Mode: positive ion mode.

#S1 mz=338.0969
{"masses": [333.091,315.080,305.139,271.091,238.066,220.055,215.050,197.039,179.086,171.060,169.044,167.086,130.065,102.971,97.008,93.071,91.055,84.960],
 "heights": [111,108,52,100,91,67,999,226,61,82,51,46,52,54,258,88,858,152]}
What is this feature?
Ion C15H17FN3O3S+; neutral C15H16FN3O3S, RDBE 9; structure open. Eluted at 5.3 min. CE 55.
Fragment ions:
  m/z 97.008 C5H2FO+
  m/z 130.065 C9H8N+
  m/z 215.050 C8H11N2O3S+
  m/z 220.055 C10H10N3OS+
  m/z 271.091 C15H15N2OS+

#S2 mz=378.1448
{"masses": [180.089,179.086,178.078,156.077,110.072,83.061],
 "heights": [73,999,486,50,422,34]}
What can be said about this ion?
C21H20N3O4+; most likely C21H19N3O4 as [M+H]+. No structure assigned. Estimated probability 0.96. Eluted at 5.3 min. CE 55.
Candidates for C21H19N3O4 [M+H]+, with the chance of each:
  0.55 O=C(NC(Cc1cnc[nH]1)C(=O)O)OCC1c2ccccc2-c2ccccc21
  0.04 NC(Cc1cnc[nH]1)(C(=O)O)C(=O)OCC1c2ccccc2-c2ccccc21
  0.04 O=C(NC(Cc1ccn[nH]1)C(=O)O)OCC1c2ccccc2-c2ccccc21
  0.03 O=C(NC(Cn1cccn1)C(=O)O)OCC1c2ccccc2-c2ccccc21
  0.34 other
Fragment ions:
  m/z 110.072 C5H8N3+
  m/z 156.077 C6H10N3O2+
  m/z 178.078 C14H10+•
  m/z 179.086 C14H11+

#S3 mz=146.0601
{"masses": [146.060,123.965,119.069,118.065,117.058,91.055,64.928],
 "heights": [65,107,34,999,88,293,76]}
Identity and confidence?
Composition C9H8NO+; not identified further. Estimated probability 1.00. Eluted at 5.3 min. CE 55.
Fragment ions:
  m/z 91.055 C7H7+
  m/z 118.065 C8H8N+
  m/z 146.060 C9H8NO+ (precursor)

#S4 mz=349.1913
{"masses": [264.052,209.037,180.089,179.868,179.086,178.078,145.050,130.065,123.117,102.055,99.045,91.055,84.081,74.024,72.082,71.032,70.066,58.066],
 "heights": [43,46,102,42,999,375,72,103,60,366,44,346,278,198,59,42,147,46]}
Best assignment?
Ion C22H25N2O2+; neutral C22H24N2O2, RDBE 12; structure open. Eluted at 5.3 min. CE 55.
Fragment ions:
  m/z 58.066 C3H8N+
  m/z 70.066 C4H8N+
  m/z 72.082 C4H10N+
  m/z 74.024 C2H4NO2+
  m/z 84.081 C5H10N+
  m/z 91.055 C7H7+
  m/z 99.045 C5H7O2+
  m/z 102.055 C4H8NO2+
  m/z 123.117 C9H15+
  m/z 130.065 C9H8N+
  m/z 178.078 C14H10+•
  m/z 179.086 C14H11+

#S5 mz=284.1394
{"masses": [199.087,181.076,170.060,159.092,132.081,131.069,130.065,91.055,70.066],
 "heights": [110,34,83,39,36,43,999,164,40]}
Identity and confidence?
Tentative: cyclo(L-Trp-L-Pro) (C16H17N3O2, [M+H]+), O=C1NC(Cc2c[nH]c3ccccc23)C(=O)N2CCCC12, or a close isomer. Class: Carboxylic acids and derivatives. Eluted at 5.3 min. CE 55.
Fragment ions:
  m/z 70.066 C4H8N+
  m/z 91.055 C7H7+
  m/z 130.065 C9H8N+
  m/z 132.081 C9H10N+
  m/z 159.092 C10H11N2+
  m/z 170.060 C11H8NO+

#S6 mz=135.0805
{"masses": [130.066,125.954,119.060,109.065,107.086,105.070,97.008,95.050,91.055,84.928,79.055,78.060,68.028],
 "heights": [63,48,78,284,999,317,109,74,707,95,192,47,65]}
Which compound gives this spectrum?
Composition C9H11O+; not identified further. Likely class: Benzene and substituted derivatives. Estimated probability 1.00. Eluted at 5.4 min. CE 55.
Fragment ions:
  m/z 79.055 C6H7+
  m/z 91.055 C7H7+
  m/z 95.050 C6H7O+
  m/z 105.070 C8H9+
  m/z 107.086 C8H11+
  m/z 109.065 C7H9O+

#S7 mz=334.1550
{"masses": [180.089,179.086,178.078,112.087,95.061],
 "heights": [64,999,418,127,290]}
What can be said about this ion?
C20H20N3O2+; most likely C20H19N3O2 as [M+H]+. No structure assigned. Likely class: Fluorenes. Estimated probability 0.99. Eluted at 5.4 min. CE 55.
Candidates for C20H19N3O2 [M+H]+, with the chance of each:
  0.30 O=C(NCCc1cnc[nH]1)OCC1c2ccccc2-c2ccccc21
  0.70 other
Fragment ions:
  m/z 95.061 C5H7N2+
  m/z 112.087 C5H10N3+
  m/z 178.078 C14H10+•
  m/z 179.086 C14H11+

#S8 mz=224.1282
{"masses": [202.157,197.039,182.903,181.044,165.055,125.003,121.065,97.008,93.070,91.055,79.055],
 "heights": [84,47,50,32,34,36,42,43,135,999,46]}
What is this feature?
Composition C12H18NO3+; not identified further. Estimated probability 0.99. Eluted at 5.4 min. CE 55.
Fragment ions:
  m/z 79.055 C6H7+
  m/z 91.055 C7H7+
  m/z 93.070 C7H9+
  m/z 121.065 C8H9O+

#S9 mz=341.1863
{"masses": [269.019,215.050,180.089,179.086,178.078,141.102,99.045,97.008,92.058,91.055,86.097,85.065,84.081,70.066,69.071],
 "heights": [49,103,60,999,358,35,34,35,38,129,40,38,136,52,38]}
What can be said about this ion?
Composition C20H25N2O3+; not identified further. Likely class: Fluorenes. Estimated probability 0.95. Eluted at 5.4 min. CE 55.
Candidates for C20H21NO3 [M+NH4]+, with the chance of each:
  0.18 Fmoc-Prolinol, O=C(OCC1c2ccccc2-c2ccccc21)N1CCCC1CO
  0.82 other
Fragment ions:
  m/z 70.066 C4H8N+
  m/z 84.081 C5H10N+
  m/z 86.097 C5H12N+
  m/z 91.055 C7H7+
  m/z 178.078 C14H10+•
  m/z 179.086 C14H11+

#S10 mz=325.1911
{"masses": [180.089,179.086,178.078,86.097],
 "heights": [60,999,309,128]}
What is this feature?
Composition C20H25N2O2+; not identified further. Likely class: Fluorenes. Estimated probability 1.00. Eluted at 5.4 min. CE 55.
Fragment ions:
  m/z 86.097 C5H12N+
  m/z 178.078 C14H10+•
  m/z 179.086 C14H11+

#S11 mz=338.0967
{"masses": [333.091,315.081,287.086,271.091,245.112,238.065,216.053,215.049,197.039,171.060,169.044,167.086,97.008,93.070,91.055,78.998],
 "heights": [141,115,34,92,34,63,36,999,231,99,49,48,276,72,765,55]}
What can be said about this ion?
Formula C15H16FN3O3S ([M+H]+), rings plus double bonds: 9. No structure assigned. Eluted at 5.4 min. CE 55.
Fragment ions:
  m/z 97.008 C5H2FO+
  m/z 215.049 C8H11N2O3S+
  m/z 238.065 C10H12N3O2S+
  m/z 271.091 C15H15N2OS+

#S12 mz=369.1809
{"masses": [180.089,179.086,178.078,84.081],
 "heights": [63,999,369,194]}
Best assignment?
C21H25N2O4+; most likely C21H24N2O4 as [M+H]+. No structure assigned. Likely class: Fluorenes. Estimated probability 0.72. Eluted at 5.5 min. CE 55.
Candidates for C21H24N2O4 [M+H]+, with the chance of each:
  0.30 NC(CCCCNC(=O)OCC1c2ccccc2-c2ccccc21)C(=O)O
  0.27 Fmoc-Lys-OH, NCCCCC(NC(=O)OCC1c2ccccc2-c2ccccc21)C(=O)O
  0.43 other
Fragment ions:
  m/z 84.081 C5H10N+
  m/z 178.078 C14H10+•
  m/z 179.086 C14H11+

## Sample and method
Source: Bacteroides thetaiotaomicron
Mass spectrometer: Thermo Q-Exactive HF
Time: 24 h
Material: microbial cells
Treatment: 13C-labelled inulin tracer
Strain: ATCC 29148
Method: Fmoc-derivatization-LC-HRMS
Run details: sample source: Bacteroides thetaiotaomicron cells
Study: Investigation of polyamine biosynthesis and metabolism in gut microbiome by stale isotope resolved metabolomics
